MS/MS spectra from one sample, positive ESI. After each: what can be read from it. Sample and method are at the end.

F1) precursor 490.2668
dominant [above 70% of base peak]: 229.1543 [C11H21N2O3+]
minor [10-30%]: 70.0671,120.0781,262.1245 [C18H16NO+],359.1758 [C23H23N2O2+],370.0829
trace [below 10%]: 217.0932 [C7H13N4O4+],309.1385,317.1700,490.2710 [precursor]
Best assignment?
Ion C24H36N5O6+, likely [M+H]+ of C24H35N5O6; structure open. Observed at 12.0 min.
Chance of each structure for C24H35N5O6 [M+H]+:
  CCC(C)C(NC(=O)C1CCCN1C(=O)C(Cc1ccccc1)NC(=O)C(N)CC(N)=O)C(=O)O (in silico) (0.06)
  CC(C)CC(NC(=O)C1CCCN1C(=O)C(Cc1ccccc1)NC(=O)C(N)CC(N)=O)C(=O)O (in silico) (0.04)
  other (0.90)

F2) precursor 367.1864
dominant [above 70% of base peak]: 158.1175 [C8H16NO2+]
major [30-70%]: 86.0978 [C5H12N+],136.0764 [C8H10NO+],165.0516 [C4H9N2O5+],182.0808 [C9H12NO3+]
trace [below 10%]: 91.0545 [C7H7+],123.0438 [C7H7O2+],147.0420,186.1136 [C9H16NO3+],254.1539 [C17H20NO+]
What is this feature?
Ion C18H27N2O6+, likely [M+H]+ of C18H26N2O6; structure open. Observed at 11.2 min.
Chance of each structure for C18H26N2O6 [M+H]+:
  CCC(C)C(NC(=O)C(C)O)C(=O)NC(Cc1ccc(O)cc1)C(=O)O (in silico) (0.08)
  CC(C)CC(NC(=O)C(C)O)C(=O)NC(Cc1ccc(O)cc1)C(=O)O (in silico) (0.04)
  other (0.88)

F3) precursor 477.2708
dominant [above 70% of base peak]: 229.1545 [C11H21N2O3+]
minor [10-30%]: 70.0672,120.0824,176.1069 [C11H14NO+]
trace [below 10%]: 158.0976,183.1462,186.0919,221.1267,249.1254,459.2642 [C24H35N4O5+ loss of H2O]
Best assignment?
Ion C24H37N4O6+, likely [M+H]+ of C24H36N4O6; structure open. Observed at 11.9 min.
Chance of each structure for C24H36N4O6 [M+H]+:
  CC(C)CC(NC(=O)C1CCCN1C(=O)C(NC(=O)C(N)Cc1ccccc1)C(C)O)C(=O)O (in silico) (0.09)
  CCC(C)C(NC(=O)C1CCCN1C(=O)C(NC(=O)C(N)Cc1ccccc1)C(C)O)C(=O)O (in silico) (0.06)
  other (0.85)

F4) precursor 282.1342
dominant [above 70% of base peak]: 136.0751 [C8H10NO+]
minor [10-30%]: 91.0544 [C7H7+],119.0495 [C8H7O+],208.0962 [C11H14NO3+ loss of C3H6O2]
trace [below 10%]: 107.0500 [C7H7O+],109.0668,147.0774,151.0778,193.0864 [C11H13O3+ loss of C3H7NO2],236.0948
Best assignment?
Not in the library, but it fragments like a known compound (CCOC(=O)C(Cc1ccc(O)cc1)NC(C)=O) offset by +30.0106 = +CH2O. So [M+H]+ of C14H19NO5. Observed at 12.1 min.

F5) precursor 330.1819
dominant [above 70% of base peak]: 158.0963 [C11H12N+]
major [30-70%]: 143.0730 [C10H9N+•]
minor [10-30%]: 144.0822 [C10H10N+],168.0792 [C9H12O3+•],170.0978 [C12H12N+],313.1606
trace [below 10%]: 127.0886,167.0722,184.0756 [C12H10NO+],185.1066 [C12H13N2+]
Best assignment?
Ion C18H24N3O3+, likely [M+H]+ of C18H23N3O3; structure open. Observed at 10.4 min.
Chance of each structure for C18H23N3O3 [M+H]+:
  CC1NC(C(=O)NC(C(=O)O)C(C)C)Cc2c1[nH]c1ccccc21 (in silico) (0.13)
  other (0.87)

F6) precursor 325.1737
dominant [above 70% of base peak]: 325.1716 [precursor]
minor [10-30%]: 212.0898 [C8H15NNaO4+],226.1047 [C9H17NNaO4+ loss of C5H9NO]
trace [below 10%]: 113.0197,140.0664,150.0273,249.1112 [C12H18NaO4+ loss of C2H8N2O],262.1122,279.1606,280.1009
What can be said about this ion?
Ion C14H26N2NaO5+, likely [M+Na]+ of C14H26N2O5; structure open. Observed at 11.8 min.

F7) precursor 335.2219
dominant [above 70% of base peak]: 275.1998 [C18H27O2+ loss of C2H4O2]
major [30-70%]: 257.1871
minor [10-30%]: 150.0576
trace [below 10%]: 95.0863 [C7H11+],149.0178,171.1089
Best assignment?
Ion formula C20H31O4+; adduct and structure open. Observed at 10.3 min.
Chance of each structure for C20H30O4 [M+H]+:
  CC(=O)OC1CCC2C3CCC4OC(=O)CCC4(C)C3CCC12C (0.26)
  COC(=O)C1(C)CCCC2(C)C3CCC4(O)CC3(CCC12)CC4=O (0.03)
  other (0.71)

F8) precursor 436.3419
dominant [above 70% of base peak]: 149.0243 [C8H5O3+]
major [30-70%]: 120.0779
trace [below 10%]: 72.0820,86.0981
What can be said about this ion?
Ion formula C26H46NO4+; adduct and structure open. Likely class: Benzene and substituted derivatives. Observed at 11.7 min.

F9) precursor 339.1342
dominant [above 70% of base peak]: 261.0998 [C14H15NO4+•]
major [30-70%]: 278.1071 [C17H14N2O2+•]
minor [10-30%]: 195.0965,233.1134,321.1144,321.1299
trace [below 10%]: 206.0897,211.0823,259.0905,292.1071
Which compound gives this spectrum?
Ion C19H19N2O4+, likely [M+H]+ of C19H18N2O4; structure open. Observed at 10.4 min.

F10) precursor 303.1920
dominant [above 70% of base peak]: 86.0976 [C5H12N+],158.1167 [C8H16NO2+]
major [30-70%]: 72.0827,144.1009
minor [10-30%]: 69.0730,132.1004
trace [below 10%]: 55.0575,102.0572,172.0970,186.1161
What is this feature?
Ion C14H27N2O5+, likely [M+H]+ of C14H26N2O5; structure open. This ion alone may not settle the call. Observed at 11.8 min.

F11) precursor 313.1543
dominant [above 70% of base peak]: 120.0802 [C8H10N+]
minor [10-30%]: 103.0553 [C8H7+],166.0901
trace [below 10%]: 72.9371,77.0392 [C6H5+],93.0671 [C2H9N2O2+],131.0565,207.0210
What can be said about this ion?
Phe-Phe, NC(Cc1ccccc1)C(=O)NC(Cc1ccccc1)C(=O)O or a close isomer (C18H20N2O3, [M+H]+). Likely class: Carboxylic acids and derivatives. Observed at 11.4 min.
Chance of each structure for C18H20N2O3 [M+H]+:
  Phe-Phe, NC(Cc1ccccc1)C(=O)NC(Cc1ccccc1)C(=O)O (0.48)
  other (0.52)

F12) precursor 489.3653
dominant [above 70% of base peak]: 245.1847 [C12H25N2O3+]
major [30-70%]: 146.1185 [C7H16NO2+]
minor [10-30%]: 72.0843
trace [below 10%]: 55.0599,70.0696,171.1559,199.1418,229.1330,261.1225,267.1812
Identity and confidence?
Ion formula C24H49N4O6+; adduct and structure open. Likely class: Carboxylic acids and derivatives. Observed at 10.3 min.

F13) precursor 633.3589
dominant [above 70% of base peak]: 279.1337 [C14H19N2O4+],355.2345,633.3650 [precursor]
major [30-70%]: 389.1817 [C19H25N4O5+]
minor [10-30%]: 101.0716 [C4H9N2O+],182.0810 [C9H12NO3+],199.1786,227.1785 [C17H23+],390.1676 [C19H24N3O6+],407.1923
What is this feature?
Ion C31H49N6O8+, likely [M+H]+ of C31H48N6O8; structure open. Observed at 11.0 min.

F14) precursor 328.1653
dominant [above 70% of base peak]: 158.0943
major [30-70%]: 125.0703 [C6H9N2O+],143.0723 [C10H9N+•],168.0787 [C9H12O3+•],171.0765 [C7H11N2O3+]
minor [10-30%]: 70.0666,167.0716 [C9H11O3+],185.1061,311.1374 [C18H19N2O3+ loss of NH3],328.1646 [precursor]
What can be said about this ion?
Ion C18H22N3O3+, likely [M+H]+ of C18H21N3O3; structure open. Observed at 10.8 min.
Chance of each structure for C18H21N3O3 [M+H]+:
  CC1NC(C(=O)N2CCCC2C(=O)O)Cc2c1[nH]c1ccccc21 (in silico) (0.17)
  other (0.83)

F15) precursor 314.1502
dominant [above 70% of base peak]: 144.0804 [C10H10N+]
major [30-70%]: 171.0912 [C11H11N2+]
minor [10-30%]: 70.0647 [C4H8N+],125.0705 [C6H9N2O+],154.0613 [C6H8N3O2+],169.0826,297.1255 [C17H17N2O3+ loss of NH3]
trace [below 10%]: 143.0815 [C6H11N2O2+],181.9615,182.0589
What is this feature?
Ion C17H20N3O3+, likely [M+H]+ of C17H19N3O3; structure open. Observed at 10.7 min.
Chance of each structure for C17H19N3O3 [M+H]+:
  O=C(O)C1CCCN1C(=O)C1Cc2c([nH]c3ccccc23)CN1 (in silico) (0.19)
  other (0.81)

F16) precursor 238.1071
dominant [above 70% of base peak]: 120.0814 [C8H10N+ phenylalanine immonium]
major [30-70%]: 103.0556 [C8H7+]
minor [10-30%]: 77.0402,192.1027 [C11H14NO2+ loss of CH2O2]
trace [below 10%]: 79.0558,91.0552 [C7H7+ benzyl/tropylium],93.0710 [C7H9+ (piece *Cc1ccccc1)],107.0499 [C7H7O+],131.0480,166.0882
Which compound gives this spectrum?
Level 2: N-lactoyl-phenylalanine | C12H15NO4 | [M+H]+ | CC(O)C(=O)NC(Cc1ccccc1)C(=O)O. Class: Organic acids and derivatives > Carboxylic acids and derivatives. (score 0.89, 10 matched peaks). Observed at 11.1 min.

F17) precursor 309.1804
dominant [above 70% of base peak]: 136.0756 [C8H10NO+]
major [30-70%]: 91.0548 [C7H7+]
minor [10-30%]: 72.0844,119.0501 [C8H7O+],146.1163
trace [below 10%]: 55.0607,65.0417,107.0526,144.1025,235.1373
Identity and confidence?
Ion C16H25N2O4+, likely [M+H]+ of C16H24N2O4; structure open. Likely class: Carboxylic acids and derivatives. Observed at 11.0 min.
Chance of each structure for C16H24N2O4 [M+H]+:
  CCOC(=O)C(NC(=O)C(N)Cc1ccc(O)cc1)C(C)C (in silico) (0.13)
  other (0.87)

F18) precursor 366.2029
dominant [above 70% of base peak]: 166.0860 [C9H12NO2+]
major [30-70%]: 86.0993,120.0800 [C8H10N+],173.1277 [C8H17N2O2+],253.1223 [C17H17O2+],253.1569 [C13H21N2O3+]
minor [10-30%]: 69.0733,201.1212,207.1108,235.0940 [C11H13N3O3+•]
Identity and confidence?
Ion C18H28N3O5+, likely [M+H]+ of C18H27N3O5; structure open. Likely class: Polypeptides. Observed at 11.2 min.
Chance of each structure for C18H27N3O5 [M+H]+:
  Ile-Ser-Phe, CCC(C)C(N)C(=O)NC(CO)C(=O)NC(Cc1ccccc1)C(=O)O (0.50)
  Leu-Ser-Phe, CC(C)CC(N)C(=O)NC(CO)C(=O)NC(Cc1ccccc1)C(=O)O (0.12)
  other (0.38)

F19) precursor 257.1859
dominant [above 70% of base peak]: 70.0676,144.1017 [C7H14NO2+]
minor [10-30%]: 86.0976 [C5H12N+]
trace [below 10%]: 69.0773,116.0714,257.1822
Annotation?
Ion C13H25N2O3+, likely [M+H]+ of C13H24N2O3; structure open. Likely class: Carboxylic acids and derivatives. Observed at 11.6 min.
Chance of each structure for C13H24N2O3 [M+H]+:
  CCOC(=O)C1CCCN1C(=O)C(N)C(C)CC (0.45)
  other (0.55)

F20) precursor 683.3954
dominant [above 70% of base peak]: 132.1020 [C6H14NO2+],342.1988
major [30-70%]: 183.1118,211.1095 [C10H15N2O3+],229.1544 [C11H21N2O3+],342.2164,342.2399 [C17H32N3O4+]
minor [10-30%]: 86.0983,324.1854 [C20H24N2O2+•],683.3907 [precursor]
Best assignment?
Ion formula C32H55N6O10+; adduct and structure open. Observed at 11.1 min.

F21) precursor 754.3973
dominant [above 70% of base peak]: 754.4045 [precursor]
major [30-70%]: 486.2835,573.3239
minor [10-30%]: 86.0995,201.1223,355.1949,441.1769 [C22H25N4O6+],450.2583,468.2914,736.3906 [C43H51FN5O5+ loss of H2O]
Annotation?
Formula C43H52FN5O6 ([M+H]+), rings plus double bonds: 20. No structure assigned. Observed at 12.1 min.

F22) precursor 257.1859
dominant [above 70% of base peak]: 70.0672,144.1017 [C7H14NO2+]
minor [10-30%]: 86.0975 [C5H12N+],120.0805 [C8H10N+]
trace [below 10%]: 69.0715,158.0278,176.0373,190.0172,214.0537,257.1871 [precursor]
What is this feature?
Ion C13H25N2O3+, likely [M+H]+ of C13H24N2O3; structure open. Likely class: Carboxylic acids and derivatives. Observed at 11.0 min.
Chance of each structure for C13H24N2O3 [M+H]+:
  CCOC(=O)C1CCCN1C(=O)C(N)C(C)CC (0.45)
  other (0.55)

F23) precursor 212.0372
dominant [above 70% of base peak]: 151.0094 [C7H5NOS+•],179.0051 [C8H5NO2S+•],196.0067 [C8H6NO3S+ loss of CH4]
major [30-70%]: 96.0016,123.0139 [C6H5NS+•],153.9943,197.0186
minor [10-30%]: 70.0660,122.0036,150.9983
Identity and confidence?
Ion C9H10NO3S+, likely [M+H]+ of C9H9NO3S; structure open. Observed at 11.9 min.

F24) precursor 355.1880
dominant [above 70% of base peak]: 296.1387 [C17H18N3O2+ loss of CH5N3],355.1876 [precursor]
minor [10-30%]: 144.0801 [C10H10N+],154.0646 [C11H8N+],169.0781,182.0585 [C10H6N4+•]
trace [below 10%]: 171.0924 [C11H11N2+],184.0783,268.1433,338.1584
Which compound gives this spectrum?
Ion C18H23N6O2+, likely [M+H]+ of C18H22N6O2; structure open. Observed at 10.5 min.
Chance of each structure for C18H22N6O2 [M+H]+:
  NC(N)=NCCCC1NC(=O)C2Cc3c([nH]c4ccccc34)CN2C1=O (0.52)
  other (0.48)

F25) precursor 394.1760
dominant [above 70% of base peak]: 158.0978 [C11H12N+]
minor [10-30%]: 143.0735 [C10H9N+•],144.0823,156.0842,168.0780 [C7H10N3O2+],184.0790,185.1073 [C12H13N2+],297.1460 [C17H19N3O2+•],307.0614,377.1554
Which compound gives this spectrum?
Ion C22H24N3O4+, likely [M+H]+ of C22H23N3O4; structure open. Observed at 10.8 min.
Chance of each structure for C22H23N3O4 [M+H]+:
  CC1NC(C(=O)NC(Cc2ccc(O)cc2)C(=O)O)Cc2c1[nH]c1ccccc21 (in silico) (0.15)
  other (0.85)

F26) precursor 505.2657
dominant [above 70% of base peak]: 229.1543 [C11H21N2O3+]
minor [10-30%]: 70.0673,120.0818 [C8H10N+],249.1239 [C13H17N2O3+]
trace [below 10%]: 132.1025,183.1489,186.0926,209.0911,277.1195 [C14H17N2O4+],505.2672 [precursor]
What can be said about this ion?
Ion C25H37N4O7+, likely [M+H]+ of C25H36N4O7; structure open. Observed at 12.1 min.

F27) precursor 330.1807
dominant [above 70% of base peak]: 158.0972 [C11H12N+]
major [30-70%]: 143.0708 [C7H11O3+]
minor [10-30%]: 167.0761,168.0796 [C9H12O3+•],170.0973 [C12H12N+],185.1100,313.1559 [C18H21N2O3+ loss of NH3]
trace [below 10%]: 127.0853,154.0660 [C11H8N+],184.0675
Which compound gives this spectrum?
Ion C18H24N3O3+, likely [M+H]+ of C18H23N3O3; structure open. Observed at 11.4 min.
Chance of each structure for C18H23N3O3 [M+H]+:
  CC1NC(C(=O)NC(C(=O)O)C(C)C)Cc2c1[nH]c1ccccc21 (in silico) (0.13)
  other (0.87)

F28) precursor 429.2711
dominant [above 70% of base peak]: 229.1544 [C11H21N2O3+]
minor [10-30%]: 70.0675,173.1291 [C8H17N2O2+]
trace [below 10%]: 72.0801,86.1011,171.1519,183.1534,199.1413,201.1131,429.2707 [precursor]
What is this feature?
Ion C20H37N4O6+, likely [M+H]+ of C20H36N4O6; structure open. Observed at 12.1 min.
Chance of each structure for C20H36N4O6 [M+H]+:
  CCC(C)C(NC(=O)C1CCCN1C(=O)C(NC(=O)C(N)C(C)O)C(C)C)C(=O)O (in silico) (0.09)
  CC(C)CC(NC(=O)C1CCCN1C(=O)C(NC(=O)C(N)C(C)O)C(C)C)C(=O)O (in silico) (0.03)
  other (0.88)

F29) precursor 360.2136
dominant [above 70% of base peak]: 201.1227 [C9H17N2O3+]
minor [10-30%]: 86.0971 [C5H12N+],141.1001,156.1013 [C8H14NO2+]
trace [below 10%]: 69.0721,88.0405 [C3H6NO2+],96.0806 [C6H10N+],183.1121 [C9H15N2O2+],184.0948,229.1192 [C10H17N2O4+]
What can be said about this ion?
Ion C16H30N3O6+, likely [M+H]+ of C16H29N3O6; structure open. Observed at 10.5 min.
Chance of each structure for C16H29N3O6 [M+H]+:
  Ile-Asp-Ile, CCC(C)C(N)C(=O)NC(CC(=O)O)C(=O)NC(C(=O)O)C(C)CC (0.13)
  Leu-Asp-Ile, CCC(C)C(NC(=O)C(CC(=O)O)NC(=O)C(N)CC(C)C)C(=O)O (0.08)
  Ile-Asp-Leu, CCC(C)C(N)C(=O)NC(CC(=O)O)C(=O)NC(CC(C)C)C(=O)O (0.06)
  Leu-Asp-Leu, CC(C)CC(N)C(=O)NC(CC(=O)O)C(=O)NC(CC(C)C)C(=O)O (0.06)
  other (0.67)

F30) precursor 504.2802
dominant [above 70% of base peak]: 229.1572 [C14H19N3+•]
major [30-70%]: 120.0810 [C8H10N+],229.1452
minor [10-30%]: 165.1056,186.0845,242.0819 [C14H12NO3+],276.1392 [C19H18NO+]
trace [below 10%]: 70.0646 [C4H8N+],165.0957,487.2520
Annotation?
Ion C25H38N5O6+, likely [M+H]+ of C25H37N5O6; structure open. Observed at 11.6 min.

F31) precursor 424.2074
dominant [above 70% of base peak]: 231.1358 [C10H19N2O4+]
major [30-70%]: 86.0997
minor [10-30%]: 118.0492 [C4H8NO3+],259.1234 [C18H15N2+]
trace [below 10%]: 72.0437,117.0666 [C4H9N2O2+],130.0632,145.0606 [C5H9N2O3+],221.9623
What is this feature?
Ion C20H30N3O7+, likely [M+H]+ of C20H29N3O7; structure open. Likely class: Polypeptides. Observed at 12.2 min.

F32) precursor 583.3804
dominant [above 70% of base peak]: 244.1292 [C10H18N3O4+]
major [30-70%]: 583.3778 [precursor]
minor [10-30%]: 147.0770 [C5H11N2O3+],199.1804 [C11H23N2O+],227.1745,357.2151 [C16H29N4O5+]
trace [below 10%]: 70.0673,86.0981,130.0513 [C5H8NO3+],227.1021 [C10H15N2O4+]
Annotation?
Ion C28H51N6O7+, likely [M+H]+ of C28H50N6O7; structure open. Likely class: Polypeptides. Observed at 12.1 min.
Chance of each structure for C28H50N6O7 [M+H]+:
  CCC(C)C(N)C(=O)NC(C(=O)NC(C(=O)N1CCCC1C(=O)NC(CCC(N)=O)C(=O)O)C(C)CC)C(C)CC (in silico) (0.04)
  CCC(C)C(NC(=O)C(N)CC(C)C)C(=O)NC(C(=O)N1CCCC1C(=O)NC(CCC(N)=O)C(=O)O)C(C)CC (in silico) (0.03)
  CC(C)CC(N)C(=O)NC(CC(C)C)C(=O)NC(CC(C)C)C(=O)N1CCCC1C(=O)NC(CCC(N)=O)C(=O)O (0.03)
  other (0.90)

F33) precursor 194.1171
dominant [above 70% of base peak]: 107.0498 [C7H7O+ loss of C4H9NO],135.0440 [C8H7O2+ loss of C3H9N]
major [30-70%]: 77.0397 [C6H5+],135.0505
minor [10-30%]: 79.0572,194.1204
trace [below 10%]: 58.0662 [C3H8N+],134.8897,135.0012,175.9236
What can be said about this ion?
Ion formula C11H16NO2+; adduct and structure open. Observed at 11.2 min.

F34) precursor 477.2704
dominant [above 70% of base peak]: 229.1542 [C11H21N2O3+]
minor [10-30%]: 70.0678,120.0799 [C8H10N+],176.1053
trace [below 10%]: 183.1478,186.0885,221.1263,249.1236 [C13H17N2O3+],459.2714,477.2675 [precursor]
Best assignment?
Ion C24H37N4O6+, likely [M+H]+ of C24H36N4O6; structure open. Observed at 11.4 min.
Chance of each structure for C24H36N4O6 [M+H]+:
  CC(C)CC(NC(=O)C1CCCN1C(=O)C(NC(=O)C(N)Cc1ccccc1)C(C)O)C(=O)O (in silico) (0.09)
  CCC(C)C(NC(=O)C1CCCN1C(=O)C(NC(=O)C(N)Cc1ccccc1)C(C)O)C(=O)O (in silico) (0.06)
  other (0.85)

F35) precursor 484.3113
dominant [above 70% of base peak]: 270.1802 [C13H24N3O3+],341.2596 [C22H33N2O+],369.2512 [C18H33N4O4+]
major [30-70%]: 72.0822,171.1121,215.1387 [C10H19N2O3+],225.1551 [C7H21N4O4+]
minor [10-30%]: 86.0980,256.1625 [C7H22N5O5+],341.2405 [C13H33N4O6+]
Annotation?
Ion C23H42N5O6+, likely [M+H]+ of C23H41N5O6; structure open. Observed at 11.3 min.

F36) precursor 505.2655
dominant [above 70% of base peak]: 229.1546 [C11H21N2O3+]
minor [10-30%]: 70.0677,120.0816 [C8H10N+],249.1232 [C13H17N2O3+]
trace [below 10%]: 181.0964,183.1495 [C10H19N2O+],186.0913 [C12H12NO+],209.0898,277.1187 [C14H17N2O4+],505.2687 [precursor]
Which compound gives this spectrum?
Ion C25H37N4O7+, likely [M+H]+ of C25H36N4O7; structure open. Observed at 11.6 min.

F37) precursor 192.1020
dominant [above 70% of base peak]: 120.0809 [C8H10N+ loss of C3H4O2]
major [30-70%]: 77.0399 [C6H5+],103.0546 [C8H7+ loss of C3H7NO2]
minor [10-30%]: 91.0553 [C7H7+],93.0708 [C7H9+ loss of C4H5NO2]
trace [below 10%]: 50.0189,72.9418,118.0660 [C8H8N+ loss of C3H6O2],119.0744,128.0501
Which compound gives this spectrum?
Ion formula C11H14NO2+; adduct and structure open. Observed at 11.0 min.

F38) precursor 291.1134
dominant [above 70% of base peak]: 243.0925 [C17H11N2+ loss of CH4O2]
major [30-70%]: 245.1066 [C17H13N2+ loss of CH2O2],291.1118 [precursor]
minor [10-30%]: 206.0843 [C14H10N2+•],230.0824,231.0922 [C16H11N2+ loss of C2H4O2],232.1027,242.0854 [C17H10N2+•],259.0886 [C17H11N2O+ loss of CH4O],273.1038 [C18H13N2O+ loss of H2O]
What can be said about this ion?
Ion C18H15N2O2+, likely [M+H]+ of C18H14N2O2; structure open. Observed at 12.2 min.

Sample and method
Source given for the study: vinegar
MS platform: Agilent 5977B,  TripleTOF5600
Material: commercial vinegar
Study: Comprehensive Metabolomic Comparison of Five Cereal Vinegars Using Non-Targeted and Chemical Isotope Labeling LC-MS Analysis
